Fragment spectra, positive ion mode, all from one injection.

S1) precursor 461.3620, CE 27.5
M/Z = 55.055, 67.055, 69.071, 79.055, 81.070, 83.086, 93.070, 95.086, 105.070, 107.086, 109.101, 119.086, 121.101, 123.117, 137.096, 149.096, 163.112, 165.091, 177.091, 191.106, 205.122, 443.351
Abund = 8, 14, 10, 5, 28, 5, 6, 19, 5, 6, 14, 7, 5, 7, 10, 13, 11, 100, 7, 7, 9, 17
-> Composition C29H49O4+; not identified further. Likely class: Prenol lipids. Confidence 1.00.
Annotated peaks: 205.122 = C13H17O2+; 191.106 = C12H15O2+; 177.091 = C11H13O2+; 165.091 = C10H13O2+; 163.112 = C11H15O+; 149.096 = C10H13O+; 137.096 = C9H13O+; 123.117 = C9H15+; 121.101 = C9H13+; 119.086 = C9H11+; 109.101 = C8H13+; 107.086 = C8H11+; 105.070 = C8H9+; 95.086 = C7H11+; 93.070 = C7H9+; 83.086 = C6H11+; 81.070 = C6H9+; 79.055 = C6H7+; 69.071 = C5H9+; 67.055 = C5H7+; 55.055 = C4H7+

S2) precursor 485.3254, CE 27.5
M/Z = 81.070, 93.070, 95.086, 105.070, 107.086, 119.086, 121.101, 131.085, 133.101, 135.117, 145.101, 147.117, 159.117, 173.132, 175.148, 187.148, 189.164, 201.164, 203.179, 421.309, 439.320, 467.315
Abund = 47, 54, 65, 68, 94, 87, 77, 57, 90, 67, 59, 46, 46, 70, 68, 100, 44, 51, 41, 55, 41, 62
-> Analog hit: Asiatic Acid | CC1CCC2(C(=O)O)CCC3(C)C(=CCC4C5(C)CC(O)C(O)C(C)(CO)C5CCC43C)C2C1C | [M+H-H2O]+ | delta +13.9793 | +O -H2. (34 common, 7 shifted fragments) That gives C30H45O5+. Likely change: CH2 oxidized to a carbonyl.
Annotated peaks: 467.315 = C30H43O4+ loss of H2O; 439.320 = C29H43O3+ loss of CH2O2; 421.309 = C29H41O2+ loss of CH2O2 + H2O; 203.179 = C15H23+; 201.164 = C15H21+; 189.164 = C14H21+; 187.148 = C14H19+; 175.148 = C13H19+; 173.132 = C13H17+; 159.117 = C12H15+; 147.117 = C11H15+; 145.101 = C11H13+; 135.117 = C10H15+; 133.101 = C10H13+; 131.085 = C10H11+; 121.101 = C9H13+; 119.086 = C9H11+; 107.086 = C8H11+; 105.070 = C8H9+; 95.086 = C7H11+; 93.070 = C7H9+; 81.070 = C6H9+

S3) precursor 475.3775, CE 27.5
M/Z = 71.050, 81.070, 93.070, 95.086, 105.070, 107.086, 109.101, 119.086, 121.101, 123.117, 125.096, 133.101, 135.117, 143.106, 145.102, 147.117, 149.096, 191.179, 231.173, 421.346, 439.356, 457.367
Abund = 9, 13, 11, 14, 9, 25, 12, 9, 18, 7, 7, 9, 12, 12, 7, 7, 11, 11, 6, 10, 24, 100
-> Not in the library, but it fragments like Panaxadiol (CC1(C)CCCC(C)(C2CCC3(C)C2C(O)CC2C4(C)CCC(O)C(C)(C)C4CCC23C)O1) offset by +13.9793 = +O -H2. 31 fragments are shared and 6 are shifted. Formula C30H50O4, [M+H]+. Reads as CH2 oxidized to a carbonyl. The link is tentative.
Annotated peaks: 457.367 = C30H49O3+ loss of H2O; 421.346 = C30H45O+ loss of 3 H2O; 191.179 = C14H23+; 149.096 = C10H13O+; 147.117 = C11H15+; 145.102 = C11H13+; 135.117 = C10H15+; 133.101 = C10H13+; 123.117 = C9H15+; 121.101 = C9H13+; 119.086 = C9H11+; 109.101 = C8H13+; 107.086 = C8H11+; 105.070 = C8H9+; 95.086 = C7H11+; 93.070 = C7H9+; 81.070 = C6H9+; 71.050 = C4H7O+

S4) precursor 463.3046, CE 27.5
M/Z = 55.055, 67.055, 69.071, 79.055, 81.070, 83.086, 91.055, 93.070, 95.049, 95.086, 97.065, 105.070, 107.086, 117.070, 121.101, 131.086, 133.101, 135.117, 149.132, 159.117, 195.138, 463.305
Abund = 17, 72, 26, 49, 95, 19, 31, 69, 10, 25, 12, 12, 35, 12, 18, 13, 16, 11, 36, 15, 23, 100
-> Composition C27H43O6+; not identified further. Confidence 0.95.
Annotated peaks: 463.305 = C27H43O6+ precursor; 195.138 = C12H19O2+; 159.117 = C12H15+; 149.132 = C11H17+; 135.117 = C10H15+; 133.101 = C10H13+; 131.086 = C10H11+; 121.101 = C9H13+; 117.070 = C9H9+; 107.086 = C8H11+; 105.070 = C8H9+; 97.065 = C6H9O+; 95.086 = C7H11+; 95.049 = C6H7O+; 93.070 = C7H9+; 91.055 = C7H7+; 83.086 = C6H11+; 81.070 = C6H9+; 79.055 = C6H7+; 69.071 = C5H9+; 67.055 = C5H7+; 55.055 = C4H7+

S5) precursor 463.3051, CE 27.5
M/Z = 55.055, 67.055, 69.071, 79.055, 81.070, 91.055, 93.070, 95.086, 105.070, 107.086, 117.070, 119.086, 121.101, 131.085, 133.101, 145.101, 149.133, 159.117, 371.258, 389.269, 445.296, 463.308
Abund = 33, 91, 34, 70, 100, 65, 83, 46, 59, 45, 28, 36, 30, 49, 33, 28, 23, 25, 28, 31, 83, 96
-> Composition C27H43O6+; not identified further. Confidence 0.95.
Annotated peaks: 463.308 = C27H43O6+ precursor; 445.296 = C27H41O5+ loss of H2O; 389.269 = C24H37O4+ loss of C3H6O2; 371.258 = C24H35O3+ loss of C3H8O3; 159.117 = C12H15+; 149.133 = C11H17+; 145.101 = C11H13+; 133.101 = C10H13+; 131.085 = C10H11+; 121.101 = C9H13+; 119.086 = C9H11+; 117.070 = C9H9+; 107.086 = C8H11+; 105.070 = C8H9+; 95.086 = C7H11+; 93.070 = C7H9+; 91.055 = C7H7+; 81.070 = C6H9+; 79.055 = C6H7+; 69.071 = C5H9+; 67.055 = C5H7+; 55.055 = C4H7+

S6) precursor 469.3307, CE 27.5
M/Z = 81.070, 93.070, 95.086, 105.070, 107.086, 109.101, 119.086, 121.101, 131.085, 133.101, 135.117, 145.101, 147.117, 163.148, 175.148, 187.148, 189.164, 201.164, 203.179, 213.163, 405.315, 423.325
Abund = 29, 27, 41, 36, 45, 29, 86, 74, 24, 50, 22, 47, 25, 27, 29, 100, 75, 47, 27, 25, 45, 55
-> Composition C30H45O4+; not identified further. Likely class: Prenol lipids. Confidence 1.00.
Annotated peaks: 423.325 = C29H43O2+ loss of CH2O2; 405.315 = C29H41O+ loss of CH2O2 + H2O; 213.163 = C16H21+; 203.179 = C15H23+; 201.164 = C15H21+; 189.164 = C14H21+; 187.148 = C14H19+; 175.148 = C13H19+; 163.148 = C12H19+; 147.117 = C11H15+; 145.101 = C11H13+; 135.117 = C10H15+; 133.101 = C10H13+; 131.085 = C10H11+; 121.101 = C9H13+; 119.086 = C9H11+; 109.101 = C8H13+; 107.086 = C8H11+; 105.070 = C8H9+; 95.086 = C7H11+; 93.070 = C7H9+; 81.070 = C6H9+

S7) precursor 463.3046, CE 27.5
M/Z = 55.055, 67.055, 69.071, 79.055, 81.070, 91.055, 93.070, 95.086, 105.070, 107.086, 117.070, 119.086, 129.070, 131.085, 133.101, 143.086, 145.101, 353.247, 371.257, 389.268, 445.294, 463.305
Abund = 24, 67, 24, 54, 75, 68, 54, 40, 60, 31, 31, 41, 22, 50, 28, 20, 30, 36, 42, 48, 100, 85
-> Composition C27H43O6+; not identified further. Confidence 0.93.
Annotated peaks: 463.305 = C27H43O6+ precursor; 445.294 = C27H41O5+ loss of H2O; 389.268 = C24H37O4+ loss of C3H6O2; 145.101 = C11H13+; 143.086 = C11H11+; 133.101 = C10H13+; 131.085 = C10H11+; 129.070 = C10H9+; 119.086 = C9H11+; 117.070 = C9H9+; 107.086 = C8H11+; 105.070 = C8H9+; 95.086 = C7H11+; 93.070 = C7H9+; 91.055 = C7H7+; 81.070 = C6H9+; 79.055 = C6H7+; 69.071 = C5H9+; 67.055 = C5H7+; 55.055 = C4H7+

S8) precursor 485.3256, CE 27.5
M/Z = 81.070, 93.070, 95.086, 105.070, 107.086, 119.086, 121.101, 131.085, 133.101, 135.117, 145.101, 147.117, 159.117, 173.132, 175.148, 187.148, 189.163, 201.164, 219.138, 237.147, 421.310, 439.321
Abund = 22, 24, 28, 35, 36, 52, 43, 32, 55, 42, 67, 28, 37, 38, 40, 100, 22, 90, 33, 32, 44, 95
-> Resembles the [M+H-H2O]+ spectrum of Asiatic Acid (CC1CCC2(C(=O)O)CCC3(C)C(=CCC4C5(C)CC(O)C(O)C(C)(CO)C5CCC43C)C2C1C, m/z 471.3469); the precursor differs by +O -H2. (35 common, 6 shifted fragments) That gives C30H45O5+. Probably CH2 oxidized to a carbonyl; the site is not known. The formula is firmer than the structure.
Annotated peaks: 439.321 = C29H43O3+ loss of CH2O2; 421.310 = C29H41O2+ loss of CH2O2 + H2O; 219.138 = C14H19O2+; 201.164 = C15H21+; 189.163 = C14H21+; 187.148 = C14H19+; 175.148 = C13H19+; 173.132 = C13H17+; 159.117 = C12H15+; 147.117 = C11H15+; 145.101 = C11H13+; 135.117 = C10H15+; 133.101 = C10H13+; 131.085 = C10H11+; 121.101 = C9H13+; 119.086 = C9H11+; 107.086 = C8H11+; 105.070 = C8H9+; 95.086 = C7H11+; 93.070 = C7H9+; 81.070 = C6H9+

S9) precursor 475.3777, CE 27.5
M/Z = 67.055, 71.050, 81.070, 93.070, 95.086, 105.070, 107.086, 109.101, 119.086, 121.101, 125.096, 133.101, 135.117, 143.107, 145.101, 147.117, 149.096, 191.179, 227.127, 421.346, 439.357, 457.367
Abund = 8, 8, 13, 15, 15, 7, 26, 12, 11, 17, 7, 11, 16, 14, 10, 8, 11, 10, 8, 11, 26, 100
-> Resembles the [M+H]+ spectrum of Panaxadiol (CC1(C)CCCC(C)(C2CCC3(C)C2C(O)CC2C4(C)CCC(O)C(C)(C)C4CCC23C)O1, m/z 461.3989); the precursor differs by +O -H2. 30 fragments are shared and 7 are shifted. Likely C30H50O4, observed as [M+H]+. Probably CH2 oxidized to a carbonyl; the site is not known. The formula is firmer than the structure.
Annotated peaks: 457.367 = C30H49O3+ loss of H2O; 439.357 = C30H47O2+ loss of 2 H2O; 421.346 = C30H45O+ loss of 3 H2O; 191.179 = C14H23+; 149.096 = C10H13O+; 147.117 = C11H15+; 145.101 = C11H13+; 135.117 = C10H15+; 133.101 = C10H13+; 121.101 = C9H13+; 119.086 = C9H11+; 109.101 = C8H13+; 107.086 = C8H11+; 105.070 = C8H9+; 95.086 = C7H11+; 93.070 = C7H9+; 81.070 = C6H9+; 71.050 = C4H7O+; 67.055 = C5H7+

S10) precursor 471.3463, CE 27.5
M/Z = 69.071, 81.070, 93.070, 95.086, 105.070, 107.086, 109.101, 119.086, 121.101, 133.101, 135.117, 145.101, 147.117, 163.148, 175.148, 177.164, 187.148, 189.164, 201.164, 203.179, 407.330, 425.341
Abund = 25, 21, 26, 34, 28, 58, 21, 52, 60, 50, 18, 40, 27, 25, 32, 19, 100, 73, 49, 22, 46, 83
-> Ion C30H47O4+, likely [M+H]+ of C30H46O4; structure open. Likely class: Prenol lipids. Confidence 0.91.
Annotated peaks: 425.341 = C29H45O2+ loss of CH2O2; 407.330 = C29H43O+ loss of CH2O2 + H2O; 203.179 = C15H23+; 201.164 = C15H21+; 189.164 = C14H21+; 187.148 = C14H19+; 177.164 = C13H21+; 175.148 = C13H19+; 163.148 = C12H19+; 147.117 = C11H15+; 145.101 = C11H13+; 135.117 = C10H15+; 133.101 = C10H13+; 121.101 = C9H13+; 119.086 = C9H11+; 109.101 = C8H13+; 107.086 = C8H11+; 105.070 = C8H9+; 95.086 = C7H11+; 93.070 = C7H9+; 81.070 = C6H9+; 69.071 = C5H9+
Candidates for C30H46O4 [M+H]+, with the chance of each: C=C(C)C1CCC2(C(=O)O)CCC3(C)C(CCC4C5(C)CCC(=O)C(C)(C)C5C(O)CC43C)C12: 0.10; Gypsogenin, CC1(C)CCC2(C(=O)O)CCC3(C)C(=CCC4C5(C)CCC(O)C(C)(C=O)C5CCC43C)C2C1: 0.07; something else: 0.83

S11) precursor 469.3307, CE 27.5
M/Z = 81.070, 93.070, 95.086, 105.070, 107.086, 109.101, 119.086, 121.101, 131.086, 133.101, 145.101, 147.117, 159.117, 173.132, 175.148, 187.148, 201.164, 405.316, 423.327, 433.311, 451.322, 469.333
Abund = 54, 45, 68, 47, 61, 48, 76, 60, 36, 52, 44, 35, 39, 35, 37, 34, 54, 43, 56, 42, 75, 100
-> Ion C30H45O4+, likely [M+H]+ of C30H44O4; structure open. Likely class: Prenol lipids. Confidence 0.78.
Annotated peaks: 469.333 = C30H45O4+ precursor; 451.322 = C30H43O3+ loss of H2O; 433.311 = C30H41O2+ loss of 2 H2O; 423.327 = C29H43O2+ loss of CH2O2; 405.316 = C29H41O+ loss of CH2O2 + H2O; 201.164 = C15H21+; 187.148 = C14H19+; 175.148 = C13H19+; 173.132 = C13H17+; 159.117 = C12H15+; 147.117 = C11H15+; 145.101 = C11H13+; 133.101 = C10H13+; 131.086 = C10H11+; 121.101 = C9H13+; 119.086 = C9H11+; 109.101 = C8H13+; 107.086 = C8H11+; 105.070 = C8H9+; 95.086 = C7H11+; 93.070 = C7H9+; 81.070 = C6H9+
Candidates for C30H44O4 [M+H]+, with the chance of each: CC1(C(=O)O)CCC2(C)CCC3(C)C(=C2C1)CC(=O)C1C2(C)CCC(=O)C(C)(C)C2CCC13C: 0.08; CC1(C)CCC23CCC4(C)C(CCC5C6(C)CC(=O)C(=O)C(C)(C)C6CCC54C)C2C1OC3=O: 0.03; something else: 0.89

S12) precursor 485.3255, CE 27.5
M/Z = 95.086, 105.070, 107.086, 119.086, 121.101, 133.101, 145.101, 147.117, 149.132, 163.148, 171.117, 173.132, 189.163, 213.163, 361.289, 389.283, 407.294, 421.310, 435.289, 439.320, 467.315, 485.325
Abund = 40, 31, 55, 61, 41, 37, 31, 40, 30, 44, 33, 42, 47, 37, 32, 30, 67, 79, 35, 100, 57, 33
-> Composition C30H45O5+; not identified further. Confidence 1.00.
Annotated peaks: 485.325 = C30H45O5+ precursor; 467.315 = C30H43O4+ loss of H2O; 439.320 = C29H43O3+ loss of CH2O2; 435.289 = C29H39O3+ loss of CH6O2; 421.310 = C29H41O2+ loss of CH2O2 + H2O; 407.294 = C28H39O2+ loss of C2H6O3; 361.289 = C27H37+; 213.163 = C16H21+; 189.163 = C14H21+; 173.132 = C13H17+; 171.117 = C13H15+; 163.148 = C12H19+; 149.132 = C11H17+; 147.117 = C11H15+; 145.101 = C11H13+; 133.101 = C10H13+; 121.101 = C9H13+; 119.086 = C9H11+; 107.086 = C8H11+; 105.070 = C8H9+; 95.086 = C7H11+
Candidates for C30H44O5 [M+H]+, with the chance of each: C=C(C)C1CCC2(C(=O)O)CCC3(C(=O)O)C(CCC4C5(C)CCC(=O)C(C)(C)C5CCC43C)C12: 0.07; COC(=O)C1(C)CCC2(C(=O)O)CCC3(C)C(=CCC4C5(C)CCC(=O)C(C)C5CCC43C)C2C1: 0.05; something else: 0.88

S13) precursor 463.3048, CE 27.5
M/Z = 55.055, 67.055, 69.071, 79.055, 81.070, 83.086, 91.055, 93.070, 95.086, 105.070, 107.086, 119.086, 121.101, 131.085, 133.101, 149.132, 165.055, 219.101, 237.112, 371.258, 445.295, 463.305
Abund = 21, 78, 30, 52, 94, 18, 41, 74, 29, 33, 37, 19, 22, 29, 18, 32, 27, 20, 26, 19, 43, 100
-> Composition C27H43O6+; not identified further. Confidence 0.95.
Annotated peaks: 463.305 = C27H43O6+ precursor; 445.295 = C27H41O5+ loss of H2O; 371.258 = C24H35O3+ loss of C3H8O3; 237.112 = C13H17O4+; 219.101 = C13H15O3+; 165.055 = C9H9O3+; 149.132 = C11H17+; 133.101 = C10H13+; 131.085 = C10H11+; 121.101 = C9H13+; 119.086 = C9H11+; 107.086 = C8H11+; 105.070 = C8H9+; 95.086 = C7H11+; 93.070 = C7H9+; 91.055 = C7H7+; 83.086 = C6H11+; 81.070 = C6H9+; 79.055 = C6H7+; 69.071 = C5H9+; 67.055 = C5H7+; 55.055 = C4H7+

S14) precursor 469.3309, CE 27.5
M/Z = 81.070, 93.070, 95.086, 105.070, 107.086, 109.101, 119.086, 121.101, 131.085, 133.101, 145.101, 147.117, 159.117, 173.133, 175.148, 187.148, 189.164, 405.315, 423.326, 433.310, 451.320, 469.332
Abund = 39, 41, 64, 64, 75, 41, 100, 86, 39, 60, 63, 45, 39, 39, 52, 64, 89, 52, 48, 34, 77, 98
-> Ion C30H45O4+, likely [M+H]+ of C30H44O4; structure open. Likely class: Prenol lipids. Confidence 0.79.
Annotated peaks: 469.332 = C30H45O4+ precursor; 451.320 = C30H43O3+ loss of H2O; 433.310 = C30H41O2+ loss of 2 H2O; 423.326 = C29H43O2+ loss of CH2O2; 405.315 = C29H41O+ loss of CH2O2 + H2O; 189.164 = C14H21+; 187.148 = C14H19+; 175.148 = C13H19+; 173.133 = C13H17+; 159.117 = C12H15+; 147.117 = C11H15+; 145.101 = C11H13+; 133.101 = C10H13+; 131.085 = C10H11+; 121.101 = C9H13+; 119.086 = C9H11+; 109.101 = C8H13+; 107.086 = C8H11+; 105.070 = C8H9+; 95.086 = C7H11+; 93.070 = C7H9+; 81.070 = C6H9+
Candidates for C30H44O4 [M+H]+, with the chance of each: CC1(C(=O)O)CCC2(C)CCC3(C)C(=C2C1)CC(=O)C1C2(C)CCC(=O)C(C)(C)C2CCC13C: 0.08; CC1(C)CCC23CCC4(C)C(CCC5C6(C)CC(=O)C(=O)C(C)(C)C6CCC54C)C2C1OC3=O: 0.03; something else: 0.89

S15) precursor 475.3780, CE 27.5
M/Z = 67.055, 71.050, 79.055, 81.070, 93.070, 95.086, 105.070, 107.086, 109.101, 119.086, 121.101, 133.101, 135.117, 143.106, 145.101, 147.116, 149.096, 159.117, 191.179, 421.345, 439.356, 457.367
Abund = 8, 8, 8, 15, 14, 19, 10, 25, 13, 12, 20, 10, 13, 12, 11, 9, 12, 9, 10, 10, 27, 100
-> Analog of Panaxadiol (CC1(C)CCCC(C)(C2CCC3(C)C2C(O)CC2C4(C)CCC(O)C(C)(C)C4CCC23C)O1); mass difference +13.9793, +O -H2. 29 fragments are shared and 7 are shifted. Likely C30H50O4, observed as [M+H]+. Likely change: CH2 oxidized to a carbonyl. Treat the relationship as a lead only.
Annotated peaks: 457.367 = C30H49O3+ loss of H2O; 439.356 = C30H47O2+ loss of 2 H2O; 191.179 = C14H23+; 159.117 = C12H15+; 149.096 = C10H13O+; 147.116 = C11H15+; 145.101 = C11H13+; 135.117 = C10H15+; 133.101 = C10H13+; 121.101 = C9H13+; 119.086 = C9H11+; 109.101 = C8H13+; 107.086 = C8H11+; 105.070 = C8H9+; 95.086 = C7H11+; 93.070 = C7H9+; 81.070 = C6H9+; 79.055 = C6H7+; 71.050 = C4H7O+; 67.055 = C5H7+

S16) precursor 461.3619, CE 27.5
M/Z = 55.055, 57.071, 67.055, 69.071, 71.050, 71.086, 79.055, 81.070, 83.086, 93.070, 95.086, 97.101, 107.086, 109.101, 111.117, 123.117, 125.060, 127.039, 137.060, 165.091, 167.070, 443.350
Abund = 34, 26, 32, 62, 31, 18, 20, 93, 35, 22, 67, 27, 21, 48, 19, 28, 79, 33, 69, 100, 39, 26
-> Composition C29H49O4+; not identified further. Confidence 0.99.
Annotated peaks: 167.070 = C9H11O3+; 165.091 = C10H13O2+; 137.060 = C8H9O2+; 127.039 = C6H7O3+; 125.060 = C7H9O2+; 123.117 = C9H15+; 111.117 = C8H15+; 109.101 = C8H13+; 107.086 = C8H11+; 97.101 = C7H13+; 95.086 = C7H11+; 93.070 = C7H9+; 83.086 = C6H11+; 81.070 = C6H9+; 79.055 = C6H7+; 71.086 = C5H11+; 71.050 = C4H7O+; 69.071 = C5H9+; 67.055 = C5H7+; 57.071 = C4H9+; 55.055 = C4H7+

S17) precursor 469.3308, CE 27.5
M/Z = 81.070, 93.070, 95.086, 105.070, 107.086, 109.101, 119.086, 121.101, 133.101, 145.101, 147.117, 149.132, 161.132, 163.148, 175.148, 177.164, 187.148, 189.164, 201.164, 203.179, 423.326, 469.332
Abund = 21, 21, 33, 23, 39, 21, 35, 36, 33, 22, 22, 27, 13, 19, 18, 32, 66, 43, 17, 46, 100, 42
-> Ion C30H45O4+, likely [M+H]+ of C30H44O4; structure open. Likely class: Prenol lipids. Confidence 0.81.
Annotated peaks: 469.332 = C30H45O4+ precursor; 423.326 = C29H43O2+ loss of CH2O2; 203.179 = C15H23+; 201.164 = C15H21+; 189.164 = C14H21+; 187.148 = C14H19+; 177.164 = C13H21+; 175.148 = C13H19+; 163.148 = C12H19+; 161.132 = C12H17+; 149.132 = C11H17+; 147.117 = C11H15+; 145.101 = C11H13+; 133.101 = C10H13+; 121.101 = C9H13+; 119.086 = C9H11+; 109.101 = C8H13+; 107.086 = C8H11+; 105.070 = C8H9+; 95.086 = C7H11+; 93.070 = C7H9+; 81.070 = C6H9+

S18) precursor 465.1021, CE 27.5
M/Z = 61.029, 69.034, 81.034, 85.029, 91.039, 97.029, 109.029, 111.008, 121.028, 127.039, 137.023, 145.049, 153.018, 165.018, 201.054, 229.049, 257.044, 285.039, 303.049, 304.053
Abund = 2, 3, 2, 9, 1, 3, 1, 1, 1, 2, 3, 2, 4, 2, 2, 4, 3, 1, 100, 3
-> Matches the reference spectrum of Hyperoside. Formula C21H20O12, ion [M+H]+, structure c1(O)cc(O)c2c(=O)c(OC3OC(CO)C(O)C(O)C3O)c(-c3ccc(O)c(O)c3)oc2c1. Alternative with the same formula: Isoquercitroside (O=c1c(OC2OC(C(O)CO)C(O)C2O)c(-c2ccc(O)c(O)c2)oc2cc(O)cc(O)c12). (Phenylpropanoids and polyketides > Flavonoids).
Annotated peaks: 303.049 = C15H11O7+; 285.039 = C15H9O6+; 257.044 = C14H9O5+; 229.049 = C13H9O4+; 201.054 = C12H9O3+; 165.018 = C8H5O4+; 153.018 = C7H5O4+; 145.049 = C6H9O4+; 137.023 = C7H5O3+; 127.039 = C6H7O3+; 121.028 = C7H5O2+; 111.008 = C5H3O3+; 109.029 = C6H5O2+; 97.029 = C5H5O2+; 91.039 = C3H7O3+; 85.029 = C4H5O2+; 81.034 = C5H5O+; 69.034 = C4H5O+; 61.029 = C2H5O2+

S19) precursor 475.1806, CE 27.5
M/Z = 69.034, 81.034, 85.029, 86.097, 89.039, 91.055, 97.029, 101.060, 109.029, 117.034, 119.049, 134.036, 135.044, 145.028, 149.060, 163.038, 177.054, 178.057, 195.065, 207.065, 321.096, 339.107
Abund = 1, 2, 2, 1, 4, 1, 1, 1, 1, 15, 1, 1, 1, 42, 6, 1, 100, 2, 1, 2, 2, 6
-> Ion C21H31O12+, likely [M+H]+ of C21H30O12; structure open. Likely class: Fatty Acyls. Confidence 0.98.
Annotated peaks: 339.107 = C16H19O8+; 177.054 = C10H9O3+; 149.060 = C9H9O2+; 145.028 = C9H5O2+; 117.034 = C8H5O+

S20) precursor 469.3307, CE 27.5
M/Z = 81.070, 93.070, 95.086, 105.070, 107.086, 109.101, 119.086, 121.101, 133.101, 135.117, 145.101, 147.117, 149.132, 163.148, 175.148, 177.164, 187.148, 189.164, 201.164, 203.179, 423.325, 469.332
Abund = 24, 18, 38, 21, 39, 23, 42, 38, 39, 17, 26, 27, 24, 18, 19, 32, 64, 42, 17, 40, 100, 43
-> Composition C30H45O4+; not identified further. Likely class: Prenol lipids. Confidence 1.00.
Annotated peaks: 469.332 = C30H45O4+ precursor; 423.325 = C29H43O2+ loss of CH2O2; 203.179 = C15H23+; 201.164 = C15H21+; 189.164 = C14H21+; 187.148 = C14H19+; 177.164 = C13H21+; 175.148 = C13H19+; 163.148 = C12H19+; 149.132 = C11H17+; 147.117 = C11H15+; 145.101 = C11H13+; 135.117 = C10H15+; 133.101 = C10H13+; 121.101 = C9H13+; 119.086 = C9H11+; 109.101 = C8H13+; 107.086 = C8H11+; 105.070 = C8H9+; 95.086 = C7H11+; 93.070 = C7H9+; 81.070 = C6H9+

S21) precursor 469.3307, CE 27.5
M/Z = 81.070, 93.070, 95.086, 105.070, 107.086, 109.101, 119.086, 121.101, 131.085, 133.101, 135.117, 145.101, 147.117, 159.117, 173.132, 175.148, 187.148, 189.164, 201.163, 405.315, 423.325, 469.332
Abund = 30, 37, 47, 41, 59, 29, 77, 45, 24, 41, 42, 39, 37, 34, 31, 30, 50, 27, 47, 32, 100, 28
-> Ion C30H45O4+, likely [M+H]+ of C30H44O4; structure open. Likely class: Prenol lipids. Confidence 0.80.
Annotated peaks: 469.332 = C30H45O4+ precursor; 423.325 = C29H43O2+ loss of CH2O2; 405.315 = C29H41O+ loss of CH2O2 + H2O; 201.163 = C15H21+; 189.164 = C14H21+; 187.148 = C14H19+; 175.148 = C13H19+; 173.132 = C13H17+; 159.117 = C12H15+; 147.117 = C11H15+; 145.101 = C11H13+; 135.117 = C10H15+; 133.101 = C10H13+; 131.085 = C10H11+; 121.101 = C9H13+; 119.086 = C9H11+; 109.101 = C8H13+; 107.086 = C8H11+; 105.070 = C8H9+; 95.086 = C7H11+; 93.070 = C7H9+; 81.070 = C6H9+
Candidates for C30H44O4 [M+H]+, with the chance of each: CC1(C(=O)O)CCC2(C)CCC3(C)C(=C2C1)CC(=O)C1C2(C)CCC(=O)C(C)(C)C2CCC13C: 0.08; CC1(C)CCC23CCC4(C)C(CCC5C6(C)CC(=O)C(=O)C(C)(C)C6CCC54C)C2C1OC3=O: 0.03; something else: 0.89

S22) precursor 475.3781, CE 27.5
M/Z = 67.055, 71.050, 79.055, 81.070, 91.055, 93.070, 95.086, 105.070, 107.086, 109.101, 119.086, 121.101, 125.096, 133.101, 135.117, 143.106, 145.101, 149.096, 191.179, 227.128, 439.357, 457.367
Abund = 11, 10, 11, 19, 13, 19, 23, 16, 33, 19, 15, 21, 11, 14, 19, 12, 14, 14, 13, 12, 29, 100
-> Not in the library, but it fragments like Panaxadiol (CC1(C)CCCC(C)(C2CCC3(C)C2C(O)CC2C4(C)CCC(O)C(C)(C)C4CCC23C)O1) offset by +13.9793 = +O -H2. 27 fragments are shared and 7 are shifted. Likely C30H50O4, observed as [M+H]+. Most simply CH2 oxidized to a carbonyl, position undetermined. The scaffold is a hypothesis.
Annotated peaks: 457.367 = C30H49O3+ loss of H2O; 439.357 = C30H47O2+ loss of 2 H2O; 191.179 = C14H23+; 149.096 = C10H13O+; 145.101 = C11H13+; 135.117 = C10H15+; 133.101 = C10H13+; 121.101 = C9H13+; 119.086 = C9H11+; 109.101 = C8H13+; 107.086 = C8H11+; 105.070 = C8H9+; 95.086 = C7H11+; 93.070 = C7H9+; 91.055 = C7H7+; 81.070 = C6H9+; 79.055 = C6H7+; 71.050 = C4H7O+; 67.055 = C5H7+

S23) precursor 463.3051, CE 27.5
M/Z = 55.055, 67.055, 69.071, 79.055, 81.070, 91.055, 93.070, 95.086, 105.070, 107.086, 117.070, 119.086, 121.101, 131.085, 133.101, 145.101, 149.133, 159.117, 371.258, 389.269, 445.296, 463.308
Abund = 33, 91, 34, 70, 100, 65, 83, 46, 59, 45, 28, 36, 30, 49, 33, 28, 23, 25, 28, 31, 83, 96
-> Composition C27H43O6+; not identified further. Confidence 0.95.
Annotated peaks: 463.308 = C27H43O6+ precursor; 445.296 = C27H41O5+ loss of H2O; 389.269 = C24H37O4+ loss of C3H6O2; 371.258 = C24H35O3+ loss of C3H8O3; 159.117 = C12H15+; 149.133 = C11H17+; 145.101 = C11H13+; 133.101 = C10H13+; 131.085 = C10H11+; 121.101 = C9H13+; 119.086 = C9H11+; 117.070 = C9H9+; 107.086 = C8H11+; 105.070 = C8H9+; 95.086 = C7H11+; 93.070 = C7H9+; 91.055 = C7H7+; 81.070 = C6H9+; 79.055 = C6H7+; 69.071 = C5H9+; 67.055 = C5H7+; 55.055 = C4H7+

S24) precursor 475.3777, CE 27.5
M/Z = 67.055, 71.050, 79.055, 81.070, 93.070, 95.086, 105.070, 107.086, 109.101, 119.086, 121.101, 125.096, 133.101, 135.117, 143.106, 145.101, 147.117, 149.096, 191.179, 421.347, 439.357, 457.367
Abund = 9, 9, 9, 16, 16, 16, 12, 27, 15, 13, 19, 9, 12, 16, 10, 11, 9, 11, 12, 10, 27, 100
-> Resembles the [M+H]+ spectrum of Panaxadiol (CC1(C)CCCC(C)(C2CCC3(C)C2C(O)CC2C4(C)CCC(O)C(C)(C)C4CCC23C)O1, m/z 461.3989); the precursor differs by +O -H2. (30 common, 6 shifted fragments) Likely C30H50O4, observed as [M+H]+. Reads as CH2 oxidized to a carbonyl. Treat the relationship as a lead only.
Annotated peaks: 457.367 = C30H49O3+ loss of H2O; 439.357 = C30H47O2+ loss of 2 H2O; 421.347 = C30H45O+ loss of 3 H2O; 191.179 = C14H23+; 149.096 = C10H13O+; 147.117 = C11H15+; 145.101 = C11H13+; 135.117 = C10H15+; 133.101 = C10H13+; 121.101 = C9H13+; 119.086 = C9H11+; 109.101 = C8H13+; 107.086 = C8H11+; 105.070 = C8H9+; 95.086 = C7H11+; 93.070 = C7H9+; 81.070 = C6H9+; 79.055 = C6H7+; 71.050 = C4H7O+; 67.055 = C5H7+

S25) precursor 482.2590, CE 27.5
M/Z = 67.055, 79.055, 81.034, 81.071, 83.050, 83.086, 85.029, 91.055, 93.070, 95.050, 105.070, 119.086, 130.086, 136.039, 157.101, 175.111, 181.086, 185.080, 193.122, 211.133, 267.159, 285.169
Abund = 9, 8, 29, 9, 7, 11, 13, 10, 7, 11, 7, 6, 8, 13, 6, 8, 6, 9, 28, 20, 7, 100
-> Ion C21H40NO11+, likely [M+NH4]+ of C21H36O11; structure open. Confidence 0.95.
Annotated peaks: 285.169 = C15H25O5+; 211.133 = C12H19O3+; 193.122 = C12H17O2+; 185.080 = C9H13O4+; 181.086 = C10H13O3+; 175.111 = C12H15O+; 157.101 = C12H13+; 119.086 = C9H11+; 105.070 = C8H9+; 95.050 = C6H7O+; 93.070 = C7H9+; 91.055 = C7H7+; 85.029 = C4H5O2+; 83.086 = C6H11+; 83.050 = C5H7O+; 81.071 = C6H9+; 81.034 = C5H5O+; 79.055 = C6H7+; 67.055 = C5H7+

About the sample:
Source given for the study: Ziziphus jujuba
Instrument: Q Exactive
Title: Reference metabolome of Ziziphus jujuba, several tissues, redundant spectra removed
